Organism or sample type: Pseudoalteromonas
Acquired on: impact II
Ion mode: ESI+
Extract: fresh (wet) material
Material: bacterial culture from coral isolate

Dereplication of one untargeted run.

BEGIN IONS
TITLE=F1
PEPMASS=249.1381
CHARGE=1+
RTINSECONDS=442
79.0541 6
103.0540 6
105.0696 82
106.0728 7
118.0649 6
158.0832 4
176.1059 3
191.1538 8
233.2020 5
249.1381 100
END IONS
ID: Ion formula C17H17N2+; adduct and structure open.
Peak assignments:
  79.0541 C6H7+
  103.0540 C8H7+
  105.0696 C8H9+
  118.0649 C8H8N+
  249.1381 precursor

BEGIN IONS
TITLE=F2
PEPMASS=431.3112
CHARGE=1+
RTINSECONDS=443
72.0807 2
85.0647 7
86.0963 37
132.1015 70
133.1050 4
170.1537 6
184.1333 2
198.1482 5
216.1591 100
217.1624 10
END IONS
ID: Ion formula C22H43N2O6+; adduct and structure open.
Peak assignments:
  85.0647 C5H9O+
  86.0963 C5H12N+
  132.1015 C6H14NO2+
  170.1537 C10H20NO+
  198.1482 C11H20NO2+
  216.1591 C11H22NO3+

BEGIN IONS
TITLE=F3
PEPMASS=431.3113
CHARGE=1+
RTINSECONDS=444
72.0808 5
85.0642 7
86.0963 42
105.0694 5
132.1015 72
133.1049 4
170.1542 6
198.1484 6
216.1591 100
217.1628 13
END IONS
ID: Ion formula C22H43N2O6+; adduct and structure open. Class: Carboxylic acids and derivatives.
Peak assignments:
  72.0808 C4H10N+
  85.0642 C5H9O+
  86.0963 C5H12N+
  105.0694 C8H9+
  132.1015 C6H14NO2+
  170.1542 C10H20NO+
  198.1484 C11H20NO2+
  216.1591 C11H22NO3+

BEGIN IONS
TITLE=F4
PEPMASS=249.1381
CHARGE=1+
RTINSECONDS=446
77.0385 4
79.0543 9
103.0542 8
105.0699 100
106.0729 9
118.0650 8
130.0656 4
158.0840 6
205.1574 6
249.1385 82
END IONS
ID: Ion formula C17H17N2+; adduct and structure open.
Peak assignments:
  79.0543 C6H7+
  103.0542 C8H7+
  105.0699 C8H9+
  118.0650 C8H8N+
  249.1385 precursor

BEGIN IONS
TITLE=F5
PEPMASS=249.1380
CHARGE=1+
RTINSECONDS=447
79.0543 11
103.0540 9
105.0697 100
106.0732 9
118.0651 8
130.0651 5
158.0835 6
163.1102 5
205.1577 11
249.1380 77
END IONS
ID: Ion formula C17H17N2+; adduct and structure open.
Peak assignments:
  79.0543 C6H7+
  103.0540 C8H7+
  105.0697 C8H9+
  118.0651 C8H8N+
  130.0651 C9H8N+
  249.1380 precursor

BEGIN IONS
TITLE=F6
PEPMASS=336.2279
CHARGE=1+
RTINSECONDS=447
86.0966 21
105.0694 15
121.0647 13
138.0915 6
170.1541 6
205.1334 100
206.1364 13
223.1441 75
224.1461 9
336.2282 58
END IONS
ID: Formula only (level 4): C18H29N3O3, [M+H]+.
Peak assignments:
  86.0966 C5H12N+
  105.0694 C8H9+
  121.0647 C8H9O+
  138.0915 C8H12NO+
  170.1541 C10H20NO+
  205.1334 C12H17N2O+
  223.1441 C12H19N2O2+
  336.2282 precursor

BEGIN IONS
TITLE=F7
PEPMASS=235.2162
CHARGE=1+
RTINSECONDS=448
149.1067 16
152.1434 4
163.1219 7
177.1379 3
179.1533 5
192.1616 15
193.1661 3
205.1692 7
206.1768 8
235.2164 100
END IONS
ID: Ion C15H27N2+, likely [M+H]+ of C15H26N2; structure open.
Peak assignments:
  149.1067 C9H13N2+ (loss of C6H14)
  152.1434 C10H18N+ (loss of C5H9N)
  163.1219 C10H15N2+ (loss of C5H12)
  177.1379 C11H17N2+ (loss of C4H10)
  179.1533 C11H19N2+ (loss of C4H8)
  192.1616 C12H20N2+•
  205.1692 C13H21N2+ (loss of C2H6)
  206.1768 C13H22N2+•
  235.2164 precursor

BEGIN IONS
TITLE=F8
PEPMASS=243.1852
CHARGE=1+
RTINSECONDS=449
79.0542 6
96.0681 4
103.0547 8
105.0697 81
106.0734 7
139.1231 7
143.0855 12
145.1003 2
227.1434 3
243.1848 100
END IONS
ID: Ion C16H23N2+, likely [M]+ of C16H23N2; structure open.
Structure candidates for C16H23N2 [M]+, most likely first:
  CCCCCn1cc[n+](CCc2ccccc2)c1 (in silico) 16%
  something else 84%
Peak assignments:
  79.0542 C6H7+
  103.0547 C8H7+
  105.0697 C8H9+
  139.1231 C8H15N2+
  143.0855 C11H11+
  243.1848 precursor

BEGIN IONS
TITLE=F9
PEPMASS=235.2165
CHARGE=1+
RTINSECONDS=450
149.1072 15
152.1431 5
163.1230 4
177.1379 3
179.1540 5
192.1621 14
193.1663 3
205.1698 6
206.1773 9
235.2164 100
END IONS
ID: Ion C15H27N2+, likely [M+H]+ of C15H26N2; structure open.
Peak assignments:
  149.1072 C9H13N2+ (loss of C6H14)
  152.1431 C10H18N+ (loss of C5H9N)
  163.1230 C10H15N2+ (loss of C5H12)
  177.1379 C11H17N2+ (loss of C4H10)
  179.1540 C11H19N2+ (loss of C4H8)
  192.1621 C12H20N2+•
  205.1698 C13H21N2+ (loss of C2H6)
  206.1773 C13H22N2+•
  235.2164 precursor

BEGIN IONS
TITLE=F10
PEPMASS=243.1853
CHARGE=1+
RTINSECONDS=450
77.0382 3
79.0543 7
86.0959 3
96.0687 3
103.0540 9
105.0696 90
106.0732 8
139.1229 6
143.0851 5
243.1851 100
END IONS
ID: Ion C16H23N2+, likely [M]+ of C16H23N2; structure open.
Structure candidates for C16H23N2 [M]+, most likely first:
  CCCCCn1cc[n+](CCc2ccccc2)c1 (in silico) 16%
  something else 84%
Peak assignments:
  79.0543 C6H7+
  103.0540 C8H7+
  105.0696 C8H9+
  139.1229 C8H15N2+
  143.0851 C11H11+
  243.1851 precursor

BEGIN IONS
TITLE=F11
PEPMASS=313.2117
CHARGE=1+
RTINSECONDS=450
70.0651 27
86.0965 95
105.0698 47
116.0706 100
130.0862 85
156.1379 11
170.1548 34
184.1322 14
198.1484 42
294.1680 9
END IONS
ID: Ion C16H29N2O4+, likely [M+H]+ of C16H28N2O4; structure open. Class: Carboxylic acids and derivatives.
Peak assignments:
  70.0651 C4H8N+
  86.0965 C5H12N+
  105.0698 C8H9+
  116.0706 C5H10NO2+
  130.0862 C6H12NO2+
  156.1379 C9H18NO+
  184.1322 C10H18NO2+
  198.1484 C11H20NO2+

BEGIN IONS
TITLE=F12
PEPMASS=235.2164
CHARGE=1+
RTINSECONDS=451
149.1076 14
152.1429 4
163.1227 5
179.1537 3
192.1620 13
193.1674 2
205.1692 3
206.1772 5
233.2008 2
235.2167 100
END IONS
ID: Ion C15H27N2+, likely [M+H]+ of C15H26N2; structure open.
Peak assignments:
  149.1076 C9H13N2+ (loss of C6H14)
  152.1429 C10H18N+ (loss of C5H9N)
  163.1227 C10H15N2+ (loss of C5H12)
  179.1537 C11H19N2+ (loss of C4H8)
  192.1620 C12H20N2+•
  205.1692 C13H21N2+ (loss of C2H6)
  206.1772 C13H22N2+•
  235.2167 precursor

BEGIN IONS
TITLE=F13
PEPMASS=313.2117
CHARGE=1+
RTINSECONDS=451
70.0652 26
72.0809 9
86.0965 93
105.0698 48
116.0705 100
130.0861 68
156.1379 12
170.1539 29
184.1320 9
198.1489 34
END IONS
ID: Ion C16H29N2O4+, likely [M+H]+ of C16H28N2O4; structure open. Class: Carboxylic acids and derivatives.
Peak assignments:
  70.0652 C4H8N+
  72.0809 C4H10N+
  86.0965 C5H12N+
  105.0698 C8H9+
  116.0705 C5H10NO2+
  130.0861 C6H12NO2+
  156.1379 C9H18NO+
  170.1539 C10H20NO+
  184.1320 C10H18NO2+
  198.1489 C11H20NO2+

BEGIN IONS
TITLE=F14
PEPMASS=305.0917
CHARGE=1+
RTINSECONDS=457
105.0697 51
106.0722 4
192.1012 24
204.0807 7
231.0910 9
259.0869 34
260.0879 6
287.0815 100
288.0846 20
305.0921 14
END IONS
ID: Ion C18H13N2O3+, likely [M+H]+ of C18H12N2O3; structure open.
Peak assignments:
  204.0807 C15H10N+
  231.0910 C16H11N2+ (loss of C2H2O3)
  259.0869 C17H11N2O+ (loss of CH2O2)
  287.0815 C18H11N2O2+ (loss of H2O)
  305.0921 precursor

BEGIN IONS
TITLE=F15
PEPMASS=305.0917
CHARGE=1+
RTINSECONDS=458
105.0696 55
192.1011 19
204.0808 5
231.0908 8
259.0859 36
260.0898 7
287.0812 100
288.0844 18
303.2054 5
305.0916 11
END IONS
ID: Ion C18H13N2O3+, likely [M+H]+ of C18H12N2O3; structure open.
Peak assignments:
  204.0808 C15H10N+
  231.0908 C16H11N2+ (loss of C2H2O3)
  259.0859 C17H11N2O+ (loss of CH2O2)
  287.0812 C18H11N2O2+ (loss of H2O)
  305.0916 precursor

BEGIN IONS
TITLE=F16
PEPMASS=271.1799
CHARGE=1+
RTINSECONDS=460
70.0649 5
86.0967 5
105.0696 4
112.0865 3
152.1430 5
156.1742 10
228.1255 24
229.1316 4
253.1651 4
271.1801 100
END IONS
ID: Ion formula C17H23N2O+; adduct and structure open.
Peak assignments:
  70.0649 C4H8N+
  86.0967 C5H12N+
  105.0696 C8H9+
  152.1430 C10H18N+
  228.1255 C14H16N2O+•
  271.1801 precursor

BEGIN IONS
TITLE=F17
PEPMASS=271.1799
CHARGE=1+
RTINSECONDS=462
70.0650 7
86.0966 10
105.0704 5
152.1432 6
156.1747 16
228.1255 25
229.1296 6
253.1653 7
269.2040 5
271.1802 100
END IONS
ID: Ion formula C17H23N2O+; adduct and structure open.
Peak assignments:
  70.0650 C4H8N+
  86.0966 C5H12N+
  105.0704 C8H9+
  152.1432 C10H18N+
  228.1255 C14H16N2O+•
  271.1802 precursor

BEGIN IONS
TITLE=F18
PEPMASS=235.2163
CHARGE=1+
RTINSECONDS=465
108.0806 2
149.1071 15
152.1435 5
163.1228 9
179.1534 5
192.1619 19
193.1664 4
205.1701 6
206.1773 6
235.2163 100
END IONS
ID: Ion C15H27N2+, likely [M+H]+ of C15H26N2; structure open.
Peak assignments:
  108.0806 C7H10N+
  149.1071 C9H13N2+ (loss of C6H14)
  152.1435 C10H18N+ (loss of C5H9N)
  163.1228 C10H15N2+ (loss of C5H12)
  179.1534 C11H19N2+ (loss of C4H8)
  192.1619 C12H20N2+•
  205.1701 C13H21N2+ (loss of C2H6)
  206.1773 C13H22N2+•
  235.2163 precursor

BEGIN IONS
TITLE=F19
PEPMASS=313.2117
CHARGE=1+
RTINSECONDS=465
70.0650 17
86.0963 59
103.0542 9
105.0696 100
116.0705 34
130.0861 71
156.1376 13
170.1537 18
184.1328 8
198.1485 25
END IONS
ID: Ion C16H29N2O4+, likely [M+H]+ of C16H28N2O4; structure open. Class: Carboxylic acids and derivatives.
Peak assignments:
  70.0650 C4H8N+
  86.0963 C5H12N+
  103.0542 C8H7+
  105.0696 C8H9+
  116.0705 C5H10NO2+
  130.0861 C6H12NO2+
  156.1376 C9H18NO+
  170.1537 C10H20NO+
  184.1328 C10H18NO2+
  198.1485 C11H20NO2+

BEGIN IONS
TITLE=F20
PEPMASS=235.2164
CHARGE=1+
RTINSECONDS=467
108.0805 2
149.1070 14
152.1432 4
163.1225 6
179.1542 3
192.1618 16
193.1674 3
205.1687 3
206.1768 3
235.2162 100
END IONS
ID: Ion C15H27N2+, likely [M+H]+ of C15H26N2; structure open.
Peak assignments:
  108.0805 C7H10N+
  149.1070 C9H13N2+ (loss of C6H14)
  152.1432 C10H18N+ (loss of C5H9N)
  163.1225 C10H15N2+ (loss of C5H12)
  179.1542 C11H19N2+ (loss of C4H8)
  192.1618 C12H20N2+•
  205.1687 C13H21N2+ (loss of C2H6)
  206.1768 C13H22N2+•
  235.2162 precursor
